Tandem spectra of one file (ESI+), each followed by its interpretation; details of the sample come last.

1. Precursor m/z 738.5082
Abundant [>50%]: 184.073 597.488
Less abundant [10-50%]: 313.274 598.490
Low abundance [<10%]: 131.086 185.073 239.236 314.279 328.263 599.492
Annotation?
Ion formula C41H73NO8P+; adduct and structure open. Class: Glycerophospholipids. RT 10.5 min.
Peak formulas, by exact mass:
- 597.488 C39H65O4+
- 328.263 C22H34NO+
- 313.274 C19H37O3+
- 239.236 C16H31O+
- 184.073 C5H15NO4P+

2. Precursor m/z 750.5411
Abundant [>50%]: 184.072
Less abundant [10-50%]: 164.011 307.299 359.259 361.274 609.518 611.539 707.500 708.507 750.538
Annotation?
Ion formula C43H77NO7P+; adduct and structure open. Class: Glycerophospholipids. RT 10.3 min.
Peak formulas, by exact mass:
- 750.538 C43H77NO7P+ (precursor)
- 708.507 C41H73O7P+•
- 707.500 C41H72O7P+ (C2H5N lost)
- 611.539 C41H71O3+
- 361.274 C23H37O3+
- 307.299 C21H39O+
- 184.072 C5H15NO4P+
- 164.011 C4H7NO4P+

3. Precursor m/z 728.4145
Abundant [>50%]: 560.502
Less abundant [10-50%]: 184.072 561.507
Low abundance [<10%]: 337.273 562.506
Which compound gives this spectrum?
No annotation. RT 11.4 min.

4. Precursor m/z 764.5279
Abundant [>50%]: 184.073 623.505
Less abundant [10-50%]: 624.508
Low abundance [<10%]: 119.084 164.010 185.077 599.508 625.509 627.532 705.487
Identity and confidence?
Ion formula C43H75NO8P+; adduct and structure open. Class: Glycerophospholipids. RT 11.1 min.
Peak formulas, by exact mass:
- 705.487 C41H70O7P+ (C2H5NO lost)
- 627.532 C41H71O4+
- 623.505 C41H67O4+
- 184.073 C5H15NO4P+
- 164.010 C4H7NO4P+

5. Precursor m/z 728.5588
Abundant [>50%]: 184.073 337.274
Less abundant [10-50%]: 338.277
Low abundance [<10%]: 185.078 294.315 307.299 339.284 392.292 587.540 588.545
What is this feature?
Ion formula C41H79NO7P+; adduct and structure open. Class: Glycerophospholipids. RT 10.6 min.
Peak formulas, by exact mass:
- 587.540 C39H71O3+
- 392.292 C20H43NO4P+
- 337.274 C21H37O3+
- 307.299 C21H39O+
- 184.073 C5H15NO4P+

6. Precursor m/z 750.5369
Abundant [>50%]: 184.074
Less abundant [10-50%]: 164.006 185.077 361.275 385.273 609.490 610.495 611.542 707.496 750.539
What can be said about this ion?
No annotation. RT 10.4 min.

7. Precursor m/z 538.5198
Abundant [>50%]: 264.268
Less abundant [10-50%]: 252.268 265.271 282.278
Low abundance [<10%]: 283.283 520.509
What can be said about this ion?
[M+H]+ of Cer 18:1;O2/16:0, C34H67NO3 (rule-based lipid annotation). RT 11.4 min.
Peak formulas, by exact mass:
- 282.278 C18H36NO+
- 264.268 C18H34N+
- 252.268 C17H34N+

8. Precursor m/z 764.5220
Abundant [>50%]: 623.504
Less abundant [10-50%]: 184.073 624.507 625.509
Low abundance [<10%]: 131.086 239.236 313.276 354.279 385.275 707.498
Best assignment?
Ion formula C43H75NO8P+; adduct and structure open. Class: Glycerophospholipids. RT 11.3 min.
Peak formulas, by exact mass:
- 623.504 C41H67O4+
- 354.279 C24H36NO+
- 239.236 C16H31O+
- 184.073 C5H15NO4P+

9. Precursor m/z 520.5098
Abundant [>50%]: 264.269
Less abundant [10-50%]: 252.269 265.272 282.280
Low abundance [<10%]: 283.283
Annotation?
Level 3: Cer 18:1;O2/16:0 | C34H67NO3 | [M+H-H2O]+. RT 11.4 min.
Peak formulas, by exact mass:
- 264.269 C18H34N+
- 252.269 C17H34N+

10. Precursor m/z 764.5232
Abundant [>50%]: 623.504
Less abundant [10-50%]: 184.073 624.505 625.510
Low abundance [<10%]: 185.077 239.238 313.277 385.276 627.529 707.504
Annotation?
Ion formula C43H75NO8P+; adduct and structure open. Class: Glycerophospholipids. RT 11.1 min.
Peak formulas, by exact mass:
- 623.504 C41H67O4+
- 184.073 C5H15NO4P+

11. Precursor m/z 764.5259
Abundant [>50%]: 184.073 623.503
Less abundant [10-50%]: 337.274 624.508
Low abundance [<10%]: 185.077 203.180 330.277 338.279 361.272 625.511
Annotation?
Ion formula C43H75NO8P+; adduct and structure open. Class: Glycerophospholipids. RT 10.5 min.
Peak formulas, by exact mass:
- 623.503 C41H67O4+
- 337.274 C21H37O3+
- 184.073 C5H15NO4P+

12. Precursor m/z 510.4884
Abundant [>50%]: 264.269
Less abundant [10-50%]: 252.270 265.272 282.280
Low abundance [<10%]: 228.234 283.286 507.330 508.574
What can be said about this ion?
Lipid: Cer 18:1;O2/14:0 (C32H63NO3, [M+H]+). RT 10.8 min.
Peak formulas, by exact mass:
- 264.269 C18H34N+

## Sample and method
Source given for the study: food metagenome
Instrument: maXis
Sample metadata: setting: solid material, frozen; food category: food_source_complex; extract: ethanol-water (19:1); method: C18 reverse phase UHPLC, ESI positive, Bruker maXis impact HD; material: Chicken_breast_NS_as_to_cooking_method_NS_as_to_skin_eaten
Study: GFOP - Food - Beverage - Data set 1
Tags: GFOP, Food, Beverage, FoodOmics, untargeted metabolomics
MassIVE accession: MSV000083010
